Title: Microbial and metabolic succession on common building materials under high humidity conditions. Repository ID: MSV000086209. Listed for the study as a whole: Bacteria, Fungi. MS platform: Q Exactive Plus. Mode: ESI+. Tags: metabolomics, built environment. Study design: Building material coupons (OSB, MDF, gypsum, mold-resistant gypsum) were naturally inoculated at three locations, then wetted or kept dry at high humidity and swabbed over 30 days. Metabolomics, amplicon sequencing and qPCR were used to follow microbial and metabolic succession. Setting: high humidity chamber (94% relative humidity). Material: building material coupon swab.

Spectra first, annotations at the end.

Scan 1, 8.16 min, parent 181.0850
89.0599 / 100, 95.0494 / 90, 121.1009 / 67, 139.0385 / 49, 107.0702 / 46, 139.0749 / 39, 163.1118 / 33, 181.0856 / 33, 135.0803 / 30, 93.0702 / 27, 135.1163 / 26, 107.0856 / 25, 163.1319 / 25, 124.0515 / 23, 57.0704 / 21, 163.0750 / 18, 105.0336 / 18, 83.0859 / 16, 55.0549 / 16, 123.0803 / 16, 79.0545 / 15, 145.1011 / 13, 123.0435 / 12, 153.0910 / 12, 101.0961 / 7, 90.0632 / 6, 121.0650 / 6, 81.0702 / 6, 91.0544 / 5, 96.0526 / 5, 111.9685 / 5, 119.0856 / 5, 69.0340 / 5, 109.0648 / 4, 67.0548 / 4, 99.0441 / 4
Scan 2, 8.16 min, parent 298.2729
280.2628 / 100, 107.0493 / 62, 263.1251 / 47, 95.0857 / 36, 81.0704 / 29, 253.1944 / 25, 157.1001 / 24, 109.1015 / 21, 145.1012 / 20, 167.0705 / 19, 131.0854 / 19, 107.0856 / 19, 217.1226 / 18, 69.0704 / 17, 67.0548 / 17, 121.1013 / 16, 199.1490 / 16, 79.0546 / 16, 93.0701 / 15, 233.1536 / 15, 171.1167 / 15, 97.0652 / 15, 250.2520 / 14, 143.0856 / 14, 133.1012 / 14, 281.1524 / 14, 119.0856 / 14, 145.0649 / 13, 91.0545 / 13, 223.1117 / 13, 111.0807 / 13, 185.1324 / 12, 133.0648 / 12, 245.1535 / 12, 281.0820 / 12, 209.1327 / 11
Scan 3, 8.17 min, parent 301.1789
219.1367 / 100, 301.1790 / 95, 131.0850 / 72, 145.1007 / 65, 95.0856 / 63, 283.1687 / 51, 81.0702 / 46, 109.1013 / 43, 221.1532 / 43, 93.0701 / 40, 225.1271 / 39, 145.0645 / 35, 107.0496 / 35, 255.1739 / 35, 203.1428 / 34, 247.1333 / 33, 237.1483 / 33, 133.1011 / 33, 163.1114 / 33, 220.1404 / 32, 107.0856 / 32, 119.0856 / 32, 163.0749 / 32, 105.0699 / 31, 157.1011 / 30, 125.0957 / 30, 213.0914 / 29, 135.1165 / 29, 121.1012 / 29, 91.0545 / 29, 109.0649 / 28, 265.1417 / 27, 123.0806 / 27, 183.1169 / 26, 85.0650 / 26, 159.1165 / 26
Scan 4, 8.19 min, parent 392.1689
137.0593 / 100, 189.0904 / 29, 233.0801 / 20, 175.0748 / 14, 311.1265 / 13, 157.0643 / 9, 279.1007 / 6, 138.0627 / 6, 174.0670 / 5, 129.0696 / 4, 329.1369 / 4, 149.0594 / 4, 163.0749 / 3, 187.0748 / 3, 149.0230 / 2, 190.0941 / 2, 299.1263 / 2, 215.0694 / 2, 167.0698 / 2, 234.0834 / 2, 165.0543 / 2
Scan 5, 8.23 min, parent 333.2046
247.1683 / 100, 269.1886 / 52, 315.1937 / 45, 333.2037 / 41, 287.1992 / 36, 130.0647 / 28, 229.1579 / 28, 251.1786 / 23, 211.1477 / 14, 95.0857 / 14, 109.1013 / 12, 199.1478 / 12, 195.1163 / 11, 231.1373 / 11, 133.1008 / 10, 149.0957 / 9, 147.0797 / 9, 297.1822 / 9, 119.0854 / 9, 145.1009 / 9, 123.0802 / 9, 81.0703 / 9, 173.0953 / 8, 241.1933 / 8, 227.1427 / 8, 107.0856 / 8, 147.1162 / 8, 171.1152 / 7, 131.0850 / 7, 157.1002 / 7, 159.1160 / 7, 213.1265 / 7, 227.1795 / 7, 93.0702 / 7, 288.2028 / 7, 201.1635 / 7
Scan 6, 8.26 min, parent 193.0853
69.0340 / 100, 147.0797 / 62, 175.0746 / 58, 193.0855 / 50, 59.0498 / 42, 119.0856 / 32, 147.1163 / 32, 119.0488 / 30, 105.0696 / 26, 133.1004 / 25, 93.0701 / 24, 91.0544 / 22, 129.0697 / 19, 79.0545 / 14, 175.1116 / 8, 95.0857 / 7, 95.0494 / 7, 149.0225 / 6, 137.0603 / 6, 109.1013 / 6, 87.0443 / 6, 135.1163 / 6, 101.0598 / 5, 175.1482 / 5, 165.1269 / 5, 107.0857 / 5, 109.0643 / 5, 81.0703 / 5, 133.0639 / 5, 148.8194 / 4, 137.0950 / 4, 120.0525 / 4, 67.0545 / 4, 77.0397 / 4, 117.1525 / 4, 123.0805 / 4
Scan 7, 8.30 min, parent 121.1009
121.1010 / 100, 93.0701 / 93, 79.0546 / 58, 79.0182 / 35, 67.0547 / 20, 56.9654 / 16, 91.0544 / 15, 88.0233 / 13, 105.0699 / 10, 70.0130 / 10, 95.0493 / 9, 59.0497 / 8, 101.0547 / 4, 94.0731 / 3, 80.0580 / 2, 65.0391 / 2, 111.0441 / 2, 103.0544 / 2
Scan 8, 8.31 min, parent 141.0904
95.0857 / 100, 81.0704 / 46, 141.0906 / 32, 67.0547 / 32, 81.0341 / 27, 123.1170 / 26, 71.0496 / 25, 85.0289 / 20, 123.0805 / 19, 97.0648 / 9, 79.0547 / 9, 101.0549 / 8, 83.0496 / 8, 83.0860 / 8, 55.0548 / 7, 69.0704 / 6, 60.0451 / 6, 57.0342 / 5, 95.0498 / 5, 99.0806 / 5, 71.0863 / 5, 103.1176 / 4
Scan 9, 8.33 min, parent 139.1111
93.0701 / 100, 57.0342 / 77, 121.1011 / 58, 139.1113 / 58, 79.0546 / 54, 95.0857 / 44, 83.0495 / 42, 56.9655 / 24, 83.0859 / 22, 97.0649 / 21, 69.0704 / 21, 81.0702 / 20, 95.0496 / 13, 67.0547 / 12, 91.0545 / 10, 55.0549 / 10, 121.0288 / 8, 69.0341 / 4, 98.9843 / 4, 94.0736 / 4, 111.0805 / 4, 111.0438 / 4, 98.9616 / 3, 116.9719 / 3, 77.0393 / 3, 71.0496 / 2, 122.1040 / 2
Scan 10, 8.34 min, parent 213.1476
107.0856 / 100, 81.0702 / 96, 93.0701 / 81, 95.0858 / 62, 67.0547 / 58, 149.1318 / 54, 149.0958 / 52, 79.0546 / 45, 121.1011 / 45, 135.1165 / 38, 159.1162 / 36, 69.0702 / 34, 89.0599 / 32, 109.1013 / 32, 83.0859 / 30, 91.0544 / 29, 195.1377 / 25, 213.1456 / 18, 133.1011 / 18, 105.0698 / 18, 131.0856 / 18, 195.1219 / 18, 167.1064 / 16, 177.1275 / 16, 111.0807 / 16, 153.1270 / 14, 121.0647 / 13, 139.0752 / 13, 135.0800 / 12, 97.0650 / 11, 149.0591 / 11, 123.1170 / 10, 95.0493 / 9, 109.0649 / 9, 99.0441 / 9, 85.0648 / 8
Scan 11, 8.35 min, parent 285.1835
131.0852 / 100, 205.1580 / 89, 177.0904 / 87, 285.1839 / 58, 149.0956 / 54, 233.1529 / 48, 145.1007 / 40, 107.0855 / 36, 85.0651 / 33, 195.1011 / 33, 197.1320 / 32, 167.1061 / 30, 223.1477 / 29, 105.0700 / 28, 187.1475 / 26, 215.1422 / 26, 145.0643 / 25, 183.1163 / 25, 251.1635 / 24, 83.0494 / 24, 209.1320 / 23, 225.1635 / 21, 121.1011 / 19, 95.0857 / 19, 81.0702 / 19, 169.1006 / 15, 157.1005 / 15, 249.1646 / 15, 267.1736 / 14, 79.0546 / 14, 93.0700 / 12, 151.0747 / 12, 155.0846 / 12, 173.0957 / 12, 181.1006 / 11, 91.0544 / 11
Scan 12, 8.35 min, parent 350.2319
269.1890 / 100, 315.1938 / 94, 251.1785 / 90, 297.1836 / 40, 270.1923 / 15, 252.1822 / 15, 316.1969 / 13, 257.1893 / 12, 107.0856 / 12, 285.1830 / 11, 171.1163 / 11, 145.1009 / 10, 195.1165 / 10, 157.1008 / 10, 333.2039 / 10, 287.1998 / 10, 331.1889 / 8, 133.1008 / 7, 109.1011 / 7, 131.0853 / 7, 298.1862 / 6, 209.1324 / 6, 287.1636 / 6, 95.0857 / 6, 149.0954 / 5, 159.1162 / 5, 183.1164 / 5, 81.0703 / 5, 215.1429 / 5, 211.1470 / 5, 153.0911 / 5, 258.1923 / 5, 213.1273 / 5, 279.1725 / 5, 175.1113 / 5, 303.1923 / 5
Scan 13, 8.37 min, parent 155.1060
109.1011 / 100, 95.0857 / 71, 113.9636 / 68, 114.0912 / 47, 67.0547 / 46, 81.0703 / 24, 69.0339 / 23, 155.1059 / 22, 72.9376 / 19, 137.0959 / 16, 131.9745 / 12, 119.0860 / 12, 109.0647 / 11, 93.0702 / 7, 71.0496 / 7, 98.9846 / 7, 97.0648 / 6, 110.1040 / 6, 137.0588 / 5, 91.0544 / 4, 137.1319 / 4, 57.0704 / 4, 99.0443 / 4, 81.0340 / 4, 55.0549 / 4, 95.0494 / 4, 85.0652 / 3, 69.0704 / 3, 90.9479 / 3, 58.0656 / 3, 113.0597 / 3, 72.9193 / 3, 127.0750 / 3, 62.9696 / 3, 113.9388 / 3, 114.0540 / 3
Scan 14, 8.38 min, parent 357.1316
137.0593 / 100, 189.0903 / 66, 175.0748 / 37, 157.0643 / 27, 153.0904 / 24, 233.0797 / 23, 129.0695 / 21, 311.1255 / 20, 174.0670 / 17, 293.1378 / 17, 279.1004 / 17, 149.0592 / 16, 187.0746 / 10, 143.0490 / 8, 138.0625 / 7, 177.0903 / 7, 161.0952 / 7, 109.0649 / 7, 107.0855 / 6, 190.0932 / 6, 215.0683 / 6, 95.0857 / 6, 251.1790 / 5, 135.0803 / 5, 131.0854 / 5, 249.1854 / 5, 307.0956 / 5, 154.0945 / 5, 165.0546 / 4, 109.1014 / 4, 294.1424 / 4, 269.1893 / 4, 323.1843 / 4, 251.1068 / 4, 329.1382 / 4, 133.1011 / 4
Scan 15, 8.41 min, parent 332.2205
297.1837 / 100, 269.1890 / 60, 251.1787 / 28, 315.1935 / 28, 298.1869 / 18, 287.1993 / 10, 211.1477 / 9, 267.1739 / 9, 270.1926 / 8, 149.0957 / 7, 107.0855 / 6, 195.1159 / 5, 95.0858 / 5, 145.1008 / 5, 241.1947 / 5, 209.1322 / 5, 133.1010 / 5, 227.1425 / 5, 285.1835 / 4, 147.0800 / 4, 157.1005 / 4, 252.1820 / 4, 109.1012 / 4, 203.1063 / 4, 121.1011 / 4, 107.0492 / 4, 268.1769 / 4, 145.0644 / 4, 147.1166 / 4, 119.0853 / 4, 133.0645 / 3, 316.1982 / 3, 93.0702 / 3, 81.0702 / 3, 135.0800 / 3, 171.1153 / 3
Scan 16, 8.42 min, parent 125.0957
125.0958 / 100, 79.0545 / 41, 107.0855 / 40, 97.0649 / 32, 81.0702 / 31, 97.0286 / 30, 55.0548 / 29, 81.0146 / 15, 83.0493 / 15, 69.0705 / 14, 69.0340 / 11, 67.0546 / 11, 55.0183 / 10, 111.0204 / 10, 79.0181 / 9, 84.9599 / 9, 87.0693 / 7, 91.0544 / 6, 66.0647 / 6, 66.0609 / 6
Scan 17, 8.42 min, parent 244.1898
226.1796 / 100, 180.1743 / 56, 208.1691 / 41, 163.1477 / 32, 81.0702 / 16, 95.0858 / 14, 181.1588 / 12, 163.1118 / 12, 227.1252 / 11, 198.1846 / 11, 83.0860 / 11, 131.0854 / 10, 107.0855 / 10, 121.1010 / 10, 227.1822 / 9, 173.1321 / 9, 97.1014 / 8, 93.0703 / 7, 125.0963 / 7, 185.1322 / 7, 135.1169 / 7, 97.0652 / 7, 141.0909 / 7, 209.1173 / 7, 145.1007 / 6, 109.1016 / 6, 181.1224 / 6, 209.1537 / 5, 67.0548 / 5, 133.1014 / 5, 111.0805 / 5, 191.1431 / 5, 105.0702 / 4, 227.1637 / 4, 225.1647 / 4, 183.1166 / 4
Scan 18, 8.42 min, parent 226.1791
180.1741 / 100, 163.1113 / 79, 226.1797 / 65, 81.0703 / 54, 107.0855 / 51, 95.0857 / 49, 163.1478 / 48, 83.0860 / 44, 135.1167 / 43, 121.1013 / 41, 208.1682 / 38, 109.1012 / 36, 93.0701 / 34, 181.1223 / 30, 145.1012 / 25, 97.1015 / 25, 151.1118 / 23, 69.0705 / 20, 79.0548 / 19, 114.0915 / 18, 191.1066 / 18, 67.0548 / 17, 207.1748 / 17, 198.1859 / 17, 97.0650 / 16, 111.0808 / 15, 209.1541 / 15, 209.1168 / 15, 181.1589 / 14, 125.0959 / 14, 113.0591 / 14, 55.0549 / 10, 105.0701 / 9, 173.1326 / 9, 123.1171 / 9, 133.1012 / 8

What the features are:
1 (181.0850): C10H13O3+; most likely C10H12O3 as [M+H]+. No structure assigned.
Assigned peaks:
  m/z 55.0549 C4H7+ loss of C6H6O3
  m/z 57.0704 C4H9+ loss of C6H4O3
  m/z 67.0548 C5H7+ loss of C5H6O3
  m/z 69.0340 C4H5O+ loss of C6H8O2
  m/z 79.0545 C6H7+ loss of C4H6O3
  m/z 81.0702 C6H9+ loss of C4H4O3
  m/z 83.0859 C6H11+ loss of C4H2O3
  m/z 89.0599 C4H9O2+ loss of C6H4O
  m/z 91.0544 C7H7+ loss of C3H6O3
  m/z 93.0702 C7H9+ loss of C3H4O3
  m/z 95.0494 C6H7O+ loss of C4H6O2
  m/z 99.0441 C5H7O2+ loss of C5H6O
  m/z 105.0336 C7H5O+ loss of C3H8O2
  m/z 107.0856 C8H11+ loss of C2H2O3
  m/z 109.0648 C7H9O+ loss of C3H4O2
  m/z 119.0856 C9H11+ loss of CH2O3
  m/z 121.0650 C8H9O+ loss of C2H4O2
  m/z 123.0435 C7H7O2+ loss of C3H6O
  m/z 123.0803 C8H11O+ loss of C2H2O2
  m/z 124.0515 C7H8O2+•
  m/z 135.0803 C9H11O+ loss of CH2O2
  m/z 139.0385 C7H7O3+ loss of C3H6
  m/z 139.0749 C8H11O2+ loss of C2H2O
  m/z 153.0910 C9H13O2+ loss of CO
  m/z 163.0750 C10H11O2+ loss of H2O
  m/z 181.0856 C10H13O3+ precursor
2 (298.2729): The ion is C18H36NO2+.
Assigned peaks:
  m/z 67.0548 C5H7+
  m/z 69.0704 C5H9+
  m/z 79.0546 C6H7+
  m/z 81.0704 C6H9+
  m/z 91.0545 C7H7+
  m/z 93.0701 C7H9+
  m/z 95.0857 C7H11+
  m/z 97.0652 C6H9O+
  m/z 107.0493 C7H7O+ loss of C11H29NO
  m/z 107.0856 C8H11+ loss of C10H25NO2
  m/z 109.1015 C8H13+ loss of C10H23NO2
  m/z 111.0807 C7H11O+ loss of C11H25NO
  m/z 119.0856 C9H11+ loss of C9H25NO2
  m/z 121.1013 C9H13+ loss of C9H23NO2
  m/z 131.0854 C10H11+ loss of C8H25NO2
  m/z 133.1012 C10H13+ loss of C8H23NO2
  m/z 145.1012 C11H13+ loss of C7H23NO2
  m/z 250.2520 C17H32N+ loss of CH4O2
  m/z 280.2628 C18H34NO+ loss of H2O
3 (301.1789): The ion is C19H25O3+.
Assigned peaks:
  m/z 81.0702 C6H9+
  m/z 85.0650 C5H9O+
  m/z 91.0545 C7H7+
  m/z 93.0701 C7H9+
  m/z 95.0856 C7H11+
  m/z 105.0699 C8H9+ loss of C11H16O3
  m/z 107.0496 C7H7O+ loss of C12H18O2
  m/z 107.0856 C8H11+ loss of C11H14O3
  m/z 109.0649 C7H9O+ loss of C12H16O2
  m/z 109.1013 C8H13+ loss of C11H12O3
  m/z 119.0856 C9H11+ loss of C10H14O3
  m/z 121.1012 C9H13+ loss of C10H12O3
  m/z 123.0806 C8H11O+ loss of C11H14O2
  m/z 125.0957 C8H13O+ loss of C11H12O2
  m/z 131.0850 C10H11+ loss of C9H14O3
  m/z 133.1011 C10H13+ loss of C9H12O3
  m/z 135.1165 C10H15+ loss of C9H10O3
  m/z 145.0645 C10H9O+ loss of C9H16O2
  m/z 145.1007 C11H13+ loss of C8H12O3
  m/z 157.1011 C12H13+ loss of C7H12O3
  m/z 159.1165 C12H15+ loss of C7H10O3
  m/z 163.0749 C10H11O2+ loss of C9H14O
  m/z 163.1114 C11H15O+ loss of C8H10O2
  m/z 183.1169 C14H15+ loss of C5H10O3
  m/z 203.1428 C14H19O+ loss of C5H6O2
  m/z 213.0914 C14H13O2+ loss of C5H12O
  m/z 219.1367 C14H19O2+ loss of C5H6O
  m/z 221.1532 C14H21O2+ loss of C5H4O
  m/z 225.1271 C16H17O+ loss of C3H8O2
  m/z 237.1483 C14H21O3+ loss of C5H4
  m/z 247.1333 C15H19O3+ loss of C4H6
  m/z 255.1739 C18H23O+ loss of CH2O2
  m/z 283.1687 C19H23O2+ loss of H2O
  m/z 301.1790 C19H25O3+ precursor
4 (392.1689): Putatively Nortrachelogenin (C20H22O7, [M+NH4]+): COc1cc(CC2COC(=O)C2(O)Cc2ccc(O)c(OC)c2)ccc1O.
Assigned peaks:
  m/z 129.0696 C10H9+
  m/z 137.0593 C8H9O2+ (*Cc1ccc(O)c(OC)c1)
  m/z 149.0594 C9H9O2+
  m/z 157.0643 C11H9O+
  m/z 163.0749 C10H11O2+
  m/z 175.0748 C11H11O2+
  m/z 187.0748 C12H11O2+
  m/z 189.0904 C12H13O2+
  m/z 233.0801 C13H13O4+ loss of C7H13NO3
  m/z 279.1007 C18H15O3+ loss of C2H11NO4
  m/z 311.1265 C19H19O4+ loss of CH7NO3
  m/z 329.1369 C19H21O5+ loss of CH5NO2
5 (333.2046): The ion is C20H29O4+.
Assigned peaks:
  m/z 81.0703 C6H9+
  m/z 93.0702 C7H9+
  m/z 95.0857 C7H11+
  m/z 107.0856 C8H11+
  m/z 109.1013 C8H13+
  m/z 119.0854 C9H11+
  m/z 123.0802 C8H11O+
  m/z 131.0850 C10H11+
  m/z 133.1008 C10H13+
  m/z 145.1009 C11H13+ loss of C9H16O4
  m/z 147.0797 C10H11O+ loss of C10H18O3
  m/z 147.1162 C11H15+ loss of C9H14O4
  m/z 149.0957 C10H13O+ loss of C10H16O3
  m/z 157.1002 C12H13+ loss of C8H16O4
  m/z 159.1160 C12H15+ loss of C8H14O4
  m/z 173.0953 C12H13O+ loss of C8H16O3
  m/z 199.1478 C15H19+ loss of C5H10O4
  m/z 201.1635 C15H21+ loss of C5H8O4
  m/z 211.1477 C16H19+ loss of C4H10O4
  m/z 213.1265 C15H17O+ loss of C5H12O3
  m/z 227.1427 C16H19O+ loss of C4H10O3
  m/z 227.1795 C17H23+ loss of C3H6O4
  m/z 229.1579 C16H21O+ loss of C4H8O3
  m/z 231.1373 C15H19O2+ loss of C5H10O2
  m/z 247.1683 C16H23O2+ loss of C4H6O2
  m/z 251.1786 C19H23+ loss of CH6O4
  m/z 269.1886 C19H25O+ loss of CH2O2 + H2O
  m/z 287.1992 C19H27O2+ loss of CH2O2
  m/z 315.1937 C20H27O3+ loss of H2O
  m/z 333.2037 C20H29O4+ precursor
6 (193.0853): The ion is C11H13O3+.
Assigned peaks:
  m/z 59.0498 C3H7O+ loss of C8H6O2
  m/z 69.0340 C4H5O+ loss of C7H8O2
  m/z 79.0545 C6H7+ loss of C5H6O3
  m/z 81.0703 C6H9+ loss of C5H4O3
  m/z 87.0443 C4H7O2+ loss of C7H6O
  m/z 91.0544 C7H7+ loss of C4H6O3
  m/z 93.0701 C7H9+ loss of C4H4O3
  m/z 95.0494 C6H7O+ loss of C5H6O2
  m/z 95.0857 C7H11+ loss of C4H2O3
  m/z 101.0598 C5H9O2+ loss of C6H4O
  m/z 105.0696 C8H9+ loss of C3H4O3
  m/z 107.0857 C8H11+ loss of C3H2O3
  m/z 109.0643 C7H9O+ loss of C4H4O2
  m/z 109.1013 C8H13+ loss of C3O3
  m/z 119.0488 C8H7O+ loss of C3H6O2
  m/z 119.0856 C9H11+ loss of C2H2O3
  m/z 129.0697 C10H9+ loss of CH2O2 + H2O
  m/z 133.0639 C9H9O+ loss of C2H4O2
  m/z 137.0603 C8H9O2+ loss of C3H4O
  m/z 147.0797 C10H11O+ loss of CH2O2
  m/z 149.0225 C8H5O3+ loss of C3H8
  m/z 175.0746 C11H11O2+ loss of H2O
  m/z 193.0855 C11H13O3+ precursor
7 (121.1009): The ion is C9H13+.
Assigned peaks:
  m/z 67.0547 C5H7+ loss of C4H6
  m/z 79.0546 C6H7+ loss of C3H6
  m/z 91.0544 C7H7+ loss of C2H6
  m/z 93.0701 C7H9+ loss of C2H4
  m/z 105.0699 C8H9+ loss of CH4
  m/z 121.1010 C9H13+ precursor
8 (141.0904): The ion is C8H13O2+.
Assigned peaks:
  m/z 55.0548 C4H7+ loss of C4H6O2
  m/z 57.0342 C3H5O+ loss of C5H8O
  m/z 67.0547 C5H7+ loss of C3H6O2
  m/z 69.0704 C5H9+ loss of C3H4O2
  m/z 71.0496 C4H7O+ loss of C4H6O
  m/z 71.0863 C5H11+ loss of C3H2O2
  m/z 79.0547 C6H7+ loss of C2H6O2
  m/z 81.0341 C5H5O+ loss of C3H8O
  m/z 81.0704 C6H9+ loss of C2H4O2
  m/z 83.0496 C5H7O+ loss of C3H6O
  m/z 83.0860 C6H11+ loss of C2H2O2
  m/z 85.0289 C4H5O2+ loss of C4H8
  m/z 95.0498 C6H7O+ loss of C2H6O
  m/z 95.0857 C7H11+ loss of CH2O2
  m/z 97.0648 C6H9O+ loss of C2H4O
  m/z 99.0806 C6H11O+ loss of C2H2O
  m/z 123.0805 C8H11O+ loss of H2O
  m/z 141.0906 C8H13O2+ precursor
9 (139.1111): The ion is C9H15O+.
Assigned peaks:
  m/z 55.0549 C4H7+ loss of C5H8O
  m/z 57.0342 C3H5O+ loss of C6H10
  m/z 67.0547 C5H7+ loss of C4H8O
  m/z 69.0341 C4H5O+ loss of C5H10
  m/z 69.0704 C5H9+ loss of C4H6O
  m/z 79.0546 C6H7+ loss of C3H8O
  m/z 81.0702 C6H9+ loss of C3H6O
  m/z 83.0495 C5H7O+ loss of C4H8
  m/z 83.0859 C6H11+ loss of C3H4O
  m/z 91.0545 C7H7+ loss of C2H8O
  m/z 93.0701 C7H9+ loss of C2H6O
  m/z 95.0496 C6H7O+ loss of C3H8
  m/z 95.0857 C7H11+ loss of C2H4O
  m/z 97.0649 C6H9O+ loss of C3H6
  m/z 121.1011 C9H13+ loss of H2O
  m/z 139.1113 C9H15O+ precursor
10 (213.1476): The ion is C12H21O3+.
Assigned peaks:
  m/z 67.0547 C5H7+ loss of C7H14O3
  m/z 69.0702 C5H9+ loss of C7H12O3
  m/z 79.0546 C6H7+ loss of C6H14O3
  m/z 81.0702 C6H9+ loss of C6H12O3
  m/z 83.0859 C6H11+ loss of C6H10O3
  m/z 85.0648 C5H9O+ loss of C7H12O2
  m/z 91.0544 C7H7+ loss of C5H14O3
  m/z 93.0701 C7H9+ loss of C5H12O3
  m/z 95.0493 C6H7O+ loss of C6H14O2
  m/z 95.0858 C7H11+ loss of C5H10O3
  m/z 97.0650 C6H9O+ loss of C6H12O2
  m/z 99.0441 C5H7O2+ loss of C7H14O
  m/z 105.0698 C8H9+ loss of C4H12O3
  m/z 107.0856 C8H11+ loss of C4H10O3
  m/z 109.0649 C7H9O+ loss of C5H12O2
  m/z 109.1013 C8H13+ loss of C4H8O3
  m/z 111.0807 C7H11O+ loss of C5H10O2
  m/z 121.1011 C9H13+ loss of C3H8O3
  m/z 123.1170 C9H15+ loss of C3H6O3
  m/z 131.0856 C10H11+ loss of C2H10O3
  m/z 133.1011 C10H13+ loss of C2H8O3
  m/z 135.0800 C9H11O+ loss of C3H10O2
  m/z 135.1165 C10H15+ loss of C2H6O3
  m/z 139.0752 C8H11O2+ loss of C4H10O
  m/z 149.0958 C10H13O+ loss of C2H8O2
  m/z 149.1318 C11H17+ loss of CH2O2 + H2O
  m/z 153.1270 C10H17O+ loss of C2H4O2
  m/z 159.1162 C12H15+ loss of 3 H2O
  m/z 167.1064 C10H15O2+ loss of C2H6O
  m/z 177.1275 C12H17O+ loss of 2 H2O
  m/z 195.1377 C12H19O2+ loss of H2O
11 (285.1835): The ion is C19H25O2+.
Assigned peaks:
  m/z 79.0546 C6H7+
  m/z 81.0702 C6H9+
  m/z 83.0494 C5H7O+
  m/z 85.0651 C5H9O+
  m/z 91.0544 C7H7+ loss of C12H18O2
  m/z 93.0700 C7H9+ loss of C12H16O2
  m/z 95.0857 C7H11+ loss of C12H14O2
  m/z 105.0700 C8H9+ loss of C11H16O2
  m/z 107.0855 C8H11+ loss of C11H14O2
  m/z 121.1011 C9H13+ loss of C10H12O2
  m/z 131.0852 C10H11+ loss of C9H14O2
  m/z 145.0643 C10H9O+ loss of C9H16O
  m/z 145.1007 C11H13+ loss of C8H12O2
  m/z 149.0956 C10H13O+ loss of C9H12O
  m/z 151.0747 C9H11O2+ loss of C10H14
  m/z 155.0846 C12H11+ loss of C7H14O2
  m/z 157.1005 C12H13+ loss of C7H12O2
  m/z 167.1061 C10H15O2+ loss of C9H10
  m/z 169.1006 C13H13+ loss of C6H12O2
  m/z 173.0957 C12H13O+ loss of C7H12O
  m/z 177.0904 C11H13O2+ loss of C8H12
  m/z 181.1006 C14H13+ loss of C5H12O2
  m/z 183.1163 C14H15+ loss of C5H10O2
  m/z 187.1475 C14H19+ loss of C5H6O2
  m/z 197.1320 C15H17+ loss of C4H8O2
  m/z 205.1580 C14H21O+ loss of C5H4O
  m/z 209.1320 C16H17+ loss of C3H8O2
  m/z 215.1422 C15H19O+ loss of C4H6O
  m/z 223.1477 C17H19+ loss of C2H6O2
  m/z 225.1635 C17H21+ loss of C2H4O2
  m/z 233.1529 C15H21O2+ loss of C4H4
  m/z 249.1646 C19H21+ loss of 2 H2O
  m/z 267.1736 C19H23O+ loss of H2O
  m/z 285.1839 C19H25O2+ precursor
12 (350.2319): C20H32NO4+; most likely C20H28O4 as [M+NH4]+. No structure assigned.
Ranked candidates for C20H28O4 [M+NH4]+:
  CC(C)(O)c1ccc2c(c1)C(O)CC1C(C)(C(=O)O)CCCC21C: 0.05
  C=C1C(O)CCC2(CO)CCC34C(=O)OC(CC3C)C3CC1C2C34: 0.03
  7beta,12alpha-Dihydroxykaurenolide, C=C1CC23CC1C(O)CC2C1(C)CCCC2(C)C(=O)OC(C21)C3O: 0.03
  other: 0.89
Assigned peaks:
  m/z 81.0703 C6H9+
  m/z 95.0857 C7H11+
  m/z 107.0856 C8H11+
  m/z 109.1011 C8H13+
  m/z 131.0853 C10H11+
  m/z 133.1008 C10H13+
  m/z 145.1009 C11H13+
  m/z 149.0954 C10H13O+
  m/z 153.0911 C9H13O2+ loss of C11H19NO2
  m/z 157.1008 C12H13+ loss of C8H19NO4
  m/z 159.1162 C12H15+ loss of C8H17NO4
  m/z 171.1163 C13H15+ loss of C7H17NO4
  m/z 175.1113 C12H15O+ loss of C8H17NO3
  m/z 183.1164 C14H15+ loss of C6H17NO4
  m/z 215.1429 C15H19O+ loss of C5H13NO3
  m/z 251.1785 C19H23+ loss of CH9NO4
  m/z 257.1893 C18H25O+ loss of C2H7NO3
  m/z 269.1890 C19H25O+ loss of CH7NO3
  m/z 287.1636 C18H23O3+ loss of C2H9NO
  m/z 287.1998 C19H27O2+ loss of CH5NO2
  m/z 297.1836 C20H25O2+ loss of 2 H2O + NH3
  m/z 315.1938 C20H27O3+ loss of H2O + NH3
13 (155.1060): The ion is C9H15O2+.
Assigned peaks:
  m/z 55.0549 C4H7+ loss of C5H8O2
  m/z 57.0704 C4H9+ loss of C5H6O2
  m/z 67.0547 C5H7+ loss of C4H8O2
  m/z 69.0339 C4H5O+ loss of C5H10O
  m/z 71.0496 C4H7O+ loss of C5H8O
  m/z 81.0340 C5H5O+ loss of C4H10O
  m/z 81.0703 C6H9+ loss of C3H6O2
  m/z 91.0544 C7H7+ loss of C2H8O2
  m/z 93.0702 C7H9+ loss of C2H6O2
  m/z 95.0494 C6H7O+ loss of C3H8O
  m/z 95.0857 C7H11+ loss of C2H4O2
  m/z 97.0648 C6H9O+ loss of C3H6O
  m/z 99.0443 C5H7O2+ loss of C4H8
  m/z 109.0647 C7H9O+ loss of C2H6O
  m/z 109.1011 C8H13+ loss of CH2O2
  m/z 119.0860 C9H11+ loss of 2 H2O
  m/z 137.0959 C9H13O+ loss of H2O
  m/z 155.1059 C9H15O2+ precursor
14 (357.1316): The ion is C20H21O6+.
Assigned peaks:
  m/z 95.0857 C7H11+
  m/z 107.0855 C8H11+
  m/z 109.0649 C7H9O+
  m/z 109.1014 C8H13+
  m/z 129.0695 C10H9+
  m/z 131.0854 C10H11+
  m/z 135.0803 C9H11O+
  m/z 137.0593 C8H9O2+
  m/z 143.0490 C10H7O+
  m/z 149.0592 C9H9O2+
  m/z 153.0904 C9H13O2+
  m/z 157.0643 C11H9O+
  m/z 161.0952 C11H13O+ loss of C9H8O5
  m/z 165.0546 C9H9O3+ loss of C11H12O3
  m/z 174.0670 C11H10O2+•
  m/z 175.0748 C11H11O2+ loss of C9H10O4
  m/z 177.0903 C11H13O2+ loss of C9H8O4
  m/z 187.0746 C12H11O2+ loss of C8H10O4
  m/z 189.0903 C12H13O2+ loss of C8H8O4
  m/z 233.0797 C13H13O4+ loss of C7H8O2
  m/z 279.1004 C18H15O3+ loss of C2H6O3
  m/z 307.0956 C19H15O4+ loss of CH6O2
15 (332.2205): C20H30NO3+; most likely C20H26O3 as [M+NH4]+. No structure assigned.
Assigned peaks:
  m/z 95.0858 C7H11+
  m/z 107.0855 C8H11+
  m/z 133.1010 C10H13+ loss of C10H17NO3
  m/z 145.1008 C11H13+ loss of C9H17NO3
  m/z 147.0800 C10H11O+ loss of C10H19NO2
  m/z 149.0957 C10H13O+ loss of C10H17NO2
  m/z 157.1005 C12H13+ loss of C8H17NO3
  m/z 211.1477 C16H19+ loss of C4H11NO3
  m/z 227.1425 C16H19O+ loss of C4H11NO2
  m/z 241.1947 C18H25+ loss of C2H5NO3
  m/z 251.1787 C19H23+ loss of CH7NO3
  m/z 267.1739 C19H23O+ loss of CH7NO2
  m/z 269.1890 C19H25O+ loss of CH5NO2
  m/z 285.1835 C19H25O2+ loss of CH5NO
  m/z 287.1993 C19H27O2+ loss of CH3NO
  m/z 297.1837 C20H25O2+ loss of H2O + NH3
16 (125.0957): The ion is C8H13O+.
Assigned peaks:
  m/z 55.0183 C3H3O+ loss of C5H10
  m/z 55.0548 C4H7+ loss of C4H6O
  m/z 67.0546 C5H7+ loss of C3H6O
  m/z 69.0340 C4H5O+ loss of C4H8
  m/z 69.0705 C5H9+ loss of C3H4O
  m/z 79.0545 C6H7+ loss of C2H6O
  m/z 81.0702 C6H9+ loss of C2H4O
  m/z 83.0493 C5H7O+ loss of C3H6
  m/z 91.0544 C7H7+ loss of CH6O
  m/z 97.0649 C6H9O+ loss of C2H4
  m/z 107.0855 C8H11+ loss of H2O
  m/z 125.0958 C8H13O+ precursor
17 (244.1898): C13H26NO3+; most likely C13H25NO3 as [M+H]+. No structure assigned.
Ranked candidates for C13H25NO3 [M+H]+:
  13-amino-13-oxotridecanoic acid, NC(=O)CCCCCCCCCCCC(=O)O (in silico): 0.21
  other: 0.79
Assigned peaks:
  m/z 67.0548 C5H7+ loss of C8H19NO3
  m/z 81.0702 C6H9+ loss of C7H17NO3
  m/z 83.0860 C6H11+ loss of C7H15NO3
  m/z 93.0703 C7H9+ loss of C6H17NO3
  m/z 95.0858 C7H11+ loss of C6H15NO3
  m/z 97.0652 C6H9O+ loss of C7H17NO2
  m/z 97.1014 C7H13+ loss of C6H13NO3
  m/z 105.0702 C8H9+ loss of C5H17NO3
  m/z 107.0855 C8H11+ loss of C5H15NO3
  m/z 109.1016 C8H13+ loss of C5H13NO3
  m/z 111.0805 C7H11O+ loss of C6H15NO2
  m/z 121.1010 C9H13+ loss of C4H13NO3
  m/z 125.0963 C8H13O+ loss of C5H13NO2
  m/z 131.0854 C10H11+ loss of C3H15NO3
  m/z 133.1014 C10H13+ loss of C3H13NO3
  m/z 135.1169 C10H15+ loss of C3H11NO3
  m/z 141.0909 C8H13O2+ loss of C5H13NO
  m/z 145.1007 C11H13+ loss of C2H13NO3
  m/z 163.1118 C11H15O+ loss of C2H11NO2
  m/z 163.1477 C12H19+ loss of CH7NO3
  m/z 173.1321 C13H17+ loss of H9NO3
  m/z 180.1743 C12H22N+ loss of CH2O2 + H2O
  m/z 181.1224 C11H17O2+ loss of C2H9NO
  m/z 181.1588 C12H21O+ loss of CH5NO2
  m/z 191.1431 C13H19O+ loss of 2 H2O + NH3
  m/z 198.1846 C12H24NO+ loss of CH2O2
  m/z 208.1691 C13H22NO+ loss of 2 H2O
  m/z 209.1537 C13H21O2+ loss of H2O + NH3
  m/z 226.1796 C13H24NO2+ loss of H2O
  m/z 227.1637 C13H23O3+ loss of NH3
18 (226.1791): The ion is C13H24NO2+.
Assigned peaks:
  m/z 55.0549 C4H7+ loss of C9H17NO2
  m/z 67.0548 C5H7+ loss of C8H17NO2
  m/z 69.0705 C5H9+ loss of C8H15NO2
  m/z 79.0548 C6H7+ loss of C7H17NO2
  m/z 81.0703 C6H9+ loss of C7H15NO2
  m/z 83.0860 C6H11+ loss of C7H13NO2
  m/z 93.0701 C7H9+ loss of C6H15NO2
  m/z 95.0857 C7H11+ loss of C6H13NO2
  m/z 97.0650 C6H9O+ loss of C7H15NO
  m/z 97.1015 C7H13+ loss of C6H11NO2
  m/z 105.0701 C8H9+ loss of C5H15NO2
  m/z 107.0855 C8H11+ loss of C5H13NO2
  m/z 109.1012 C8H13+ loss of C5H11NO2
  m/z 111.0808 C7H11O+ loss of C6H13NO
  m/z 113.0591 C6H9O2+ loss of C7H15N
  m/z 114.0915 C6H12NO+ loss of C7H12O
  m/z 121.1013 C9H13+ loss of C4H11NO2
  m/z 123.1171 C9H15+ loss of C4H9NO2
  m/z 125.0959 C8H13O+ loss of C5H11NO
  m/z 133.1012 C10H13+ loss of C3H11NO2
  m/z 135.1167 C10H15+ loss of C3H9NO2
  m/z 145.1012 C11H13+ loss of C2H11NO2
  m/z 151.1118 C10H15O+ loss of C3H9NO
  m/z 163.1113 C11H15O+ loss of C2H9NO
  m/z 163.1478 C12H19+ loss of CH5NO2
  m/z 173.1326 C13H17+ loss of 2 H2O + NH3
  m/z 180.1741 C12H22N+ loss of CH2O2
  m/z 181.1223 C11H17O2+ loss of C2H7N
  m/z 181.1589 C12H21O+ loss of CH3NO
  m/z 198.1859 C12H24NO+ loss of CO
  m/z 209.1541 C13H21O2+ loss of NH3
  m/z 226.1797 C13H24NO2+ precursor
